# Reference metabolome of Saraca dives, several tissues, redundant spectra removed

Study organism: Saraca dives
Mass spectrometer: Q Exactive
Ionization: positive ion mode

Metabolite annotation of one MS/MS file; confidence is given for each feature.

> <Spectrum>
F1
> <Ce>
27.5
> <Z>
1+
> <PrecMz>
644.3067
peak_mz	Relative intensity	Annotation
167.0704	999	C9H11O3+
193.0862	397	C11H13O3+
161.0599	210	C10H9O2+
211.0967	128	C11H15O4+
209.0809	115	C11H13O4+
133.0650	113	C9H9O+
105.0704	98	C8H9+
149.0599	77	C9H9O2+
137.0600	51	C8H9O2+
91.0548	47	C7H7+
123.0443	43	C7H7O2+
121.0652	42	C8H9O+
106.0418	41
177.0549	41	C10H9O3+
Interpretation: Ion C34H46NO11+, likely [M+NH4]+ of C34H42O11; structure open.

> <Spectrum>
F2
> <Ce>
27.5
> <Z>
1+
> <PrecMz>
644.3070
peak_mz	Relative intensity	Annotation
167.0705	999	C9H11O3+
193.0862	392	C11H13O3+
161.0599	221	C10H9O2+
209.0812	122	C11H13O4+
211.0965	122	C11H15O4+
133.0650	109	C9H9O+
105.0704	94	C8H9+
149.0598	77	C9H9O2+
137.0600	63	C8H9O2+
121.0652	56	C8H9O+
91.0549	55	C7H7+
106.0419	45
147.0444	44	C9H7O2+
177.0550	41	C10H9O3+
123.0444	40	C7H7O2+
Interpretation: Ion C34H46NO11+, likely [M+NH4]+ of C34H42O11; structure open.

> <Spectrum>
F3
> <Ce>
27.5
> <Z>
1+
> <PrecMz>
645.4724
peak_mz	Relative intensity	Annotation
291.1956	999	C18H27O3+
67.0551	800	C5H7+
81.0706	599	C6H9+
109.0652	551	C7H9O+
337.2737	476	C21H37O3+
135.0806	470	C9H11O+
95.0497	437	C6H7O+
95.0861	405	C7H11+
79.0550	393	C6H7+
273.1852	383	C18H25O2+
93.0705	368	C7H9+
91.0549	327	C7H7+
627.4623	302	C39H63O6+
107.0860	271	C8H11+
113.0601	265	C6H9O2+
69.0707	261	C5H9+
533.4207	243	C33H57O5+
55.0552	217	C4H7+
105.0703	215	C8H9+
131.0858	192	C10H11+
57.0344	184	C3H5O+
109.1016	164	C8H13+
Interpretation: The ion is C39H65O7+.
Ranked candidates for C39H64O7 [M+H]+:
- 0.13 DG(9D3/9D3/0:0), CCCc1oc(CCCCCCCCC(=O)OCC(CO)OC(=O)CCCCCCCCc2oc(CCC)c(C)c2C)c(C)c1C
- 0.87 not listed

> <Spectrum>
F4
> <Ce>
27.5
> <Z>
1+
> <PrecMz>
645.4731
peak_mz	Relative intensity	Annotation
67.0551	999	C5H7+
291.1958	915	C18H27O3+
81.0706	793	C6H9+
109.0653	652	C7H9O+
79.0550	580	C6H7+
95.0498	562	C6H7O+
93.0705	550	C7H9+
95.0862	495	C7H11+
91.0549	492	C7H7+
135.0807	458	C9H11O+
627.4629	420	C39H63O6+
337.2741	389	C21H37O3+
105.0704	376	C8H9+
107.0861	367	C8H11+
273.1852	332	C18H25O2+
113.0602	312	C6H9O2+
55.0552	308	C4H7+
57.0344	307	C3H5O+
131.0859	262	C10H11+
69.0707	248	C5H9+
119.0860	239	C9H11+
179.1433	207	C12H19O+
Interpretation: The ion is C39H65O7+.
Ranked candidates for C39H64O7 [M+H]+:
- 0.13 DG(9D3/9D3/0:0), CCCc1oc(CCCCCCCCC(=O)OCC(CO)OC(=O)CCCCCCCCc2oc(CCC)c(C)c2C)c(C)c1C
- 0.87 not listed

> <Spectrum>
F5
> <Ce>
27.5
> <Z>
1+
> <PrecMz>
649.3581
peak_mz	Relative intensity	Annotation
91.0549	999	C7H7+
79.0550	954	C6H7+
67.0551	815	C5H7+
93.0704	773	C7H9+
105.0704	619	C8H9+
281.1746	588	C16H25O4+
81.0706	541	C6H9+
207.1382	478	C13H19O2+
147.1170	429	C11H15+
119.0858	399	C9H11+
95.0498	381	C6H7O+
171.1173	366	C13H15+
487.3070	327	C29H43O6+
95.0860	316	C7H11+
81.0342	313	C5H5O+
129.0704	313	C10H9+
117.0702	289	C9H9+
55.0552	253	C4H7+
69.0343	220	C4H5O+
143.0859	219	C11H11+
107.0858	210	C8H11+
133.1015	206	C10H13+
Interpretation: The ion is C35H53O11+.

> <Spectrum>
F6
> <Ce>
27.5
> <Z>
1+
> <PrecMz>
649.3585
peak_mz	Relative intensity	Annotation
91.0549	999	C7H7+
79.0550	986	C6H7+
93.0705	941	C7H9+
105.0704	761	C8H9+
281.1752	733	C16H25O4+
81.0707	699	C6H9+
67.0551	695	C5H7+
81.0343	477	C5H5O+
487.3062	448	C29H43O6+
95.0861	440	C7H11+
119.0858	428	C9H11+
95.0498	416	C6H7O+
171.1174	406	C13H15+
147.1171	405	C11H15+
129.0702	396	C10H9+
207.1380	380	C13H19O2+
55.0551	318	C4H7+
107.0860	291	C8H11+
143.0857	270	C11H11+
117.0701	248	C9H9+
69.0343	239	C4H5O+
83.0500	238	C5H7O+
Interpretation: The ion is C35H53O11+.

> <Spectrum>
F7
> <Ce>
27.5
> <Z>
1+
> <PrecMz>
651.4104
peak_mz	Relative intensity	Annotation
67.0551	999	C5H7+
81.0706	949	C6H9+
95.0861	671	C7H11+
81.0342	607	C5H5O+
109.1016	570	C8H13+
93.0705	513	C7H9+
91.0549	509	C7H7+
79.0550	456	C6H7+
55.0552	427	C4H7+
57.0708	415	C4H9+
107.0860	364	C8H11+
69.0343	356	C4H5O+
105.0704	354	C8H9+
69.0708	331	C5H9+
119.0859	282	C9H11+
71.0864	246	C5H11+
131.0858	237	C10H11+
83.0862	233	C6H11+
133.1015	220	C10H13+
117.0705	214	C9H9+
83.0498	194	C5H7O+
121.1017	194	C9H13+
Interpretation: The ion is C36H59O10+.

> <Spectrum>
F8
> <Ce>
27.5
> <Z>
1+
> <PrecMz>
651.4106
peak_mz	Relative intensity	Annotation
67.0551	999	C5H7+
81.0706	596	C6H9+
109.1016	495	C8H13+
81.0342	483	C5H5O+
95.0860	456	C7H11+
79.0550	424	C6H7+
93.0704	377	C7H9+
91.0548	372	C7H7+
55.0551	330	C4H7+
105.0704	287	C8H9+
107.0860	276	C8H11+
229.1437	265	C12H21O4+
83.0499	242	C5H7O+
119.0858	231	C9H11+
69.0343	224	C4H5O+
131.0858	211	C10H11+
633.3938	182
83.0863	171	C6H11+
97.0291	171	C5H5O2+
69.0707	166	C5H9+
97.1018	166	C7H13+
117.0701	160	C9H9+
Interpretation: The ion is C36H59O10+.

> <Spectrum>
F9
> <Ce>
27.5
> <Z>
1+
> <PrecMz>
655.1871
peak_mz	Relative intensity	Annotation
331.0812	999	C17H15O7+
315.0498	131	C16H11O7+
493.1342	128	C23H25O12+
287.0548	70	C15H11O6+
242.0575	47
Interpretation: The ion is C29H35O17+.

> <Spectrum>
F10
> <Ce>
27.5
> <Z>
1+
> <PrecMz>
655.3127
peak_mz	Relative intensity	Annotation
655.3129	999	C37H43N4O7+ precursor
549.2500	181	C33H33N4O4+
609.2705	104	C35H37N4O6+
521.2573	100	C34H35NO4+•
595.2930	94	C35H39N4O5+
435.2192	73	C28H27N4O+
433.2068	52
462.2032	46	C26H28N3O5+
407.2254	40	C29H29NO+•
434.2124	40	C30H28NO2+
463.2128	39
81.0706	34	C6H9+
67.0550	30	C5H7+
419.1807	30	C21H27N2O7+
79.0549	29	C6H7+
581.2794	29	C36H39NO6+•
93.0705	28	C7H9+
563.2672	26	C34H35N4O4+
91.0549	23	C7H7+
105.0705	22	C8H9+
509.2592	21	C36H33N2O+
405.1640	19
Interpretation: Ion C37H43N4O7+, likely [M+H]+ of C37H42N4O7; structure open. Class: Tetrapyrroles and derivatives.

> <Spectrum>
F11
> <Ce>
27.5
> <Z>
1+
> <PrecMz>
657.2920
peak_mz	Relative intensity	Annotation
625.2660	999	C35H37N4O7+
613.3027	773	C35H41N4O6+
597.2712	580	C34H37N4O6+
581.2756	252	C34H37N4O5+
537.2516	242
423.2194	196	C27H27N4O+
508.2501	139	C33H34NO4+
495.2374	138	C29H35O7+
511.2727	135
553.2853	127
538.2558	119
509.2567	116
598.2774	106
510.2667	105
657.2939	79	C36H41N4O8+ precursor
421.1984	66	C21H29N2O7+
461.2419	66
583.2548	65	C33H35N4O6+
435.2239	60	C21H31N4O6+
496.2471	59
626.2698	59
477.2330	58	C35H29N2+
Interpretation: Ion C36H41N4O8+, likely [M+H]+ of C36H40N4O8; structure open.

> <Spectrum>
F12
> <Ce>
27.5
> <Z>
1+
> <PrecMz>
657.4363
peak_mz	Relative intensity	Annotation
291.1956	999	C18H27O3+
67.0551	757	C5H7+
79.0550	644	C6H7+
109.0652	619	C7H9O+
95.0497	574	C6H7O+
91.0549	549	C7H7+
81.0706	536	C6H9+
93.0705	492	C7H9+
275.2009	481	C18H27O2+
107.0860	474	C8H11+
105.0704	470	C8H9+
135.0806	470	C9H11O+
113.0601	390	C6H9O2+
273.1853	382	C18H25O2+
95.0861	301	C7H11+
119.0859	295	C9H11+
131.0857	290	C10H11+
349.2376	283	C21H33O4+
55.0552	278	C4H7+
639.4251	272	C39H59O7+
57.0344	269	C3H5O+
133.1015	243	C10H13+
Interpretation: The ion is C39H61O8+.

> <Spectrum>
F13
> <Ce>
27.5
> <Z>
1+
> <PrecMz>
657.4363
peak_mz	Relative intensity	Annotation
67.0551	999	C5H7+
91.0549	930	C7H7+
81.0706	879	C6H9+
93.0705	786	C7H9+
105.0704	774	C8H9+
79.0549	719	C6H7+
95.0861	598	C7H11+
291.1953	575	C18H27O3+
95.0498	518	C6H7O+
131.0856	496	C10H11+
119.0858	485	C9H11+
657.4361	433	C39H61O8+ precursor
107.0496	428	C7H7O+
107.0860	422	C8H11+
639.4263	398	C39H59O7+
117.0702	383	C9H9+
275.2010	360	C18H27O2+
145.1013	344	C11H13+
55.0551	338	C4H7+
133.1015	331	C10H13+
57.0344	325	C3H5O+
159.1170	291	C12H15+
Interpretation: The ion is C39H61O8+.

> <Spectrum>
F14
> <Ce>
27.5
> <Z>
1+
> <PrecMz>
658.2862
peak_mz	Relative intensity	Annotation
191.0704	999	C11H11O3+
151.0392	771	C8H7O3+
137.0599	474	C8H9O2+
387.1441	299	C21H23O7+
131.0493	284	C9H7O+
209.0811	249	C11H13O4+
163.0755	209	C10H11O2+
103.0546	199	C8H7+
181.0497	166	C9H9O4+
263.0917	166	C14H15O5+
167.0705	150	C9H11O3+
177.0549	99	C10H9O3+
148.0521	95
139.0391	89	C7H7O3+
149.0599	77	C9H9O2+
107.0495	72	C7H7O+
123.0447	62	C7H7O2+
91.0547	60	C7H7+
355.1174	59	C20H19O6+
163.0392	54	C9H7O3+
121.0649	48	C8H9O+
235.0964	46	C13H15O4+
Interpretation: Ion C34H44NO12+, likely [M+NH4]+ of C34H40O12; structure open.

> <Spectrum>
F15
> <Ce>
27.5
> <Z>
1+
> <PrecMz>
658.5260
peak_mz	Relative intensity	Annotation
313.2740	999	C19H37O3+
67.0551	789	C5H7+
229.1436	556	C12H21O4+
109.1016	524	C8H13+
81.0706	493	C6H9+
467.3737	419	C28H51O5+
57.0708	370	C4H9+
95.0861	368	C7H11+
71.0864	267	C5H11+
79.0549	249	C6H7+
93.0705	243	C7H9+
275.2009	238	C18H27O2+
55.0551	231	C4H7+
83.0862	224	C6H11+
107.0860	223	C8H11+
507.4055	219
69.0707	212	C5H9+
91.0548	206	C7H7+
227.1281	204	C12H19O4+
349.2373	180	C21H33O4+
105.0703	166	C8H9+
97.1018	165	C7H13+
Interpretation: Ion C37H72NO8+, likely [M+NH4]+ of C37H68O8; structure open.

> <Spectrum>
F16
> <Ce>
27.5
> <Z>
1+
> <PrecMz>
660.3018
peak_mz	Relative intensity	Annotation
359.1488	999	C20H23O6+
327.1227	215	C19H19O5+
153.0547	144	C8H9O3+
253.0861	108	C16H13O3+
209.0806	106	C11H13O4+
313.1070	77	C18H17O5+
125.0600	71	C7H9O2+
371.1491	69	C21H23O6+
65.0394	56	C5H5+
283.0966	54	C17H15O4+
240.0781	53
110.0366	50
93.0340	48	C6H5O+
121.0287	47	C7H5O2+
299.1271	46
111.0444	44	C6H7O2+
309.1117	43	C19H17O4+
107.0495	41	C7H7O+
177.0548	41	C10H9O3+
281.1172	41	C18H17O3+
253.1225	40	C17H17O2+
389.1595	40	C21H25O7+
Interpretation: Ion C34H46NO12+, likely [M+NH4]+ of C34H42O12; structure open.

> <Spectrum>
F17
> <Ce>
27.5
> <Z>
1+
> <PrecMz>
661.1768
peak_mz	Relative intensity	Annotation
139.0391	999	C7H7O3+
123.0444	690	C7H7O2+
291.0870	420	C15H15O6+
147.0443	248	C9H7O2+
165.0547	175	C9H9O3+
161.0602	82	C10H9O2+
69.9241	73
119.0494	66	C8H7O+
207.0655	65	C11H11O4+
Interpretation: Best ion formula, uncertain: C31H33O16+.

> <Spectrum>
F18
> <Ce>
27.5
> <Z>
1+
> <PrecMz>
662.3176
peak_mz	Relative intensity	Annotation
165.0549	999	C9H9O3+
317.1021	817	C17H17O6+
123.0443	590	C7H7O2+
175.1483	458	C13H19+
483.2376	365	C28H35O7+
193.0860	325	C11H13O3+
184.0735	283	C9H12O4+•
133.1013	273	C10H13+
331.1906	254	C20H27O4+
147.0442	253	C9H7O2+
313.1802	239	C20H25O3+
119.0861	187	C9H11+
465.2263	151	C28H33O6+
151.0392	134	C8H7O3+
177.0547	133	C10H9O3+
107.0859	129	C8H11+
139.0394	125	C7H7O3+
191.0705	125	C11H11O3+
207.0652	119	C11H11O4+
161.0604	116	C10H9O2+
69.0344	111	C4H5O+
95.0861	108	C7H11+
Interpretation: Ion C34H48NO12+, likely [M+NH4]+ of C34H44O12; structure open.

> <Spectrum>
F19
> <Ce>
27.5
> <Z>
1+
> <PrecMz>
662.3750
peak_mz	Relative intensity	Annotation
465.2853	999	C26H41O7+
255.1593	788	C14H23O4+
447.2743	660
81.0342	525	C5H5O+
67.0551	516	C5H7+
211.1330	514	C12H19O3+
79.0549	440	C6H7+
93.0705	430	C7H9+
91.0549	393	C7H7+
135.1170	381	C10H15+
81.0706	348	C6H9+
193.1226	322	C12H17O2+
285.1696	296	C15H25O5+
630.2274	290
107.0860	276	C8H11+
267.1595	271	C15H23O4+
95.0498	224	C6H7O+
57.0345	192	C3H5O+
105.0703	191	C8H9+
83.0863	188	C6H11+
85.0291	186	C4H5O2+
119.0860	179	C9H11+
Interpretation: Ion C32H56NO13+, likely [M+NH4]+ of C32H52O13; structure open.

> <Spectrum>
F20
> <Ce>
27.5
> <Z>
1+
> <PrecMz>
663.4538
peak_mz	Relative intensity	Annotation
327.0782	999	C18H16O4P+
551.3289	906	C34H48O4P+
383.1408	764	C22H24O4P+
495.2661	723	C30H40O4P+
439.2037	608	C26H32O4P+
607.3910	519	C38H56O4P+
57.0708	471
251.0468	164
663.4532	107	C42H64O4P+ precursor
147.1168	66
91.0548	63
233.0357	62
Interpretation: [M+H]+ of C42H63O4P. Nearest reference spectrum Tris(2,4-di-tert-butylphenyl)phosphate, CC(C)(C)c1ccc(OP(=O)(Oc2ccc(C(C)(C)C)cc2C(C)(C)C)Oc2ccc(C(C)(C)C)cc2C(C)(C)C)c(C(C)(C)C)c1; the fit is partial, so an isomer is as likely.

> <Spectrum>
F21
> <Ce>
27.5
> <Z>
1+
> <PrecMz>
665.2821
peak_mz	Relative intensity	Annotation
615.2448	999	C33H35N4O8+
313.1181	402	C17H17N2O4+
140.0707	322	C7H10NO2+
474.1658	317	C26H24N3O6+
303.1339	299	C16H19N2O4+
174.0551	234	C10H8NO2+
204.0656	221	C11H10NO3+
122.0603	214	C7H8NO+
285.1233	212	C16H17N2O3+
416.1608	202	C24H22N3O4+
345.1449	188	C18H21N2O5+
271.0605	163	C15H11O5+
172.0394	138	C10H6NO2+
415.1526	136	C24H21N3O4+•
243.1127	135	C14H15N2O2+
597.2344	131	C33H33N4O7+
146.0601	124	C9H8NO+
414.1447	119	C24H20N3O4+
475.1736	118	C26H25N3O6+•
386.1496	113	C23H20N3O3+
456.1554	101	C26H22N3O5+
206.0813	88	C11H12NO3+
Interpretation: Ion C34H41N4O10+, likely [M+H]+ of C34H40N4O10; structure open. Class: Tetrapyrroles and derivatives.

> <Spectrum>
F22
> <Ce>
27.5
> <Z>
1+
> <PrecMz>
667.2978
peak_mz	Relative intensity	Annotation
337.1182	999	C19H17N2O4+
309.1235	545	C18H17N2O3+
452.2185	535	C25H30N3O5+
279.1128	481	C17H15N2O2+
478.1975	460	C26H28N3O6+
265.1337	361	C17H17N2O+
510.2239	349	C27H32N3O7+
635.2718	335	C33H39N4O9+
311.1390	290	C18H19N2O3+
338.1262	285	C19H18N2O4+•
164.0708	260	C9H10NO2+
339.1340	241	C19H19N2O4+
369.1447	232	C20H21N2O5+
310.1311	227	C18H18N2O3+•
263.1181	214	C17H15N2O+
297.1234	198	C17H17N2O3+
166.0864	194	C9H12NO2+
251.1180	145	C16H15N2O+
140.0706	124	C7H10NO2+
136.0759	118	C8H10NO+
617.2607	112	C33H37N4O8+
291.1124	94	C18H15N2O2+
Interpretation: Ion C34H43N4O10+, likely [M+H]+ of C34H42N4O10; structure open.
Ranked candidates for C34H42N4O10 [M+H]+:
- 0.15 COC(=O)C1C(=O)C2=C(C)C(CC3NC(=O)C(C)=C3CCO)=NC2C1c1[nH]c(CC2NC(=O)C(C(O)CO)=C2C)c(C)c1CCC(=O)O
- 0.85 not listed

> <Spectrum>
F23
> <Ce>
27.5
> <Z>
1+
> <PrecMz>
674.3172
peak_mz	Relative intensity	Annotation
167.0705	999	C9H11O3+
193.0863	359	C11H13O3+
161.0600	197	C10H9O2+
133.0651	106	C9H9O+
211.0968	101	C11H15O4+
105.0704	99	C8H9+
209.0811	95	C11H13O4+
149.0599	72	C9H9O2+
121.0652	52	C8H9O+
106.0419	47
177.0549	47	C10H9O3+
123.0444	43	C7H7O2+
Interpretation: Ion C35H48NO12+, likely [M+NH4]+ of C35H44O12; structure open.

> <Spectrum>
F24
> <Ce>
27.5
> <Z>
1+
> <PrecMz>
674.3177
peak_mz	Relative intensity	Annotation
167.0705	999	C9H11O3+
193.0862	356	C11H13O3+
161.0600	187	C10H9O2+
133.0650	123	C9H9O+
211.0968	104	C11H15O4+
105.0704	96	C8H9+
209.0811	86	C11H13O4+
149.0600	69	C9H9O2+
121.0652	52	C8H9O+
177.0549	50	C10H9O3+
91.0549	47	C7H7+
106.0417	41
Interpretation: Ion C35H48NO12+, likely [M+NH4]+ of C35H44O12; structure open.

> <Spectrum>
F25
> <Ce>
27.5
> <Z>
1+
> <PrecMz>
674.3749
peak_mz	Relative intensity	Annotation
477.2851	999	C27H41O7+
269.1749	429	C15H25O4+
227.1279	380	C12H19O4+
283.1541	323	C15H23O5+
163.1119	312	C11H15O+
93.0705	294	C7H9+
81.0706	288	C6H9+
135.1170	256	C10H15+
95.0862	225	C7H11+
107.0860	224	C8H11+
67.0551	208	C5H7+
79.0550	178	C6H7+
145.1012	125	C11H13+
121.1015	118	C9H13+
149.1326	97	C11H17+
83.0863	94	C6H11+
91.0548	89	C7H7+
55.0552	76	C4H7+
69.0708	75	C5H9+
119.0860	63	C9H11+
105.0703	57	C8H9+
57.0344	55	C3H5O+
Interpretation: Ion C33H56NO13+, likely [M+NH4]+ of C33H52O13; structure open.
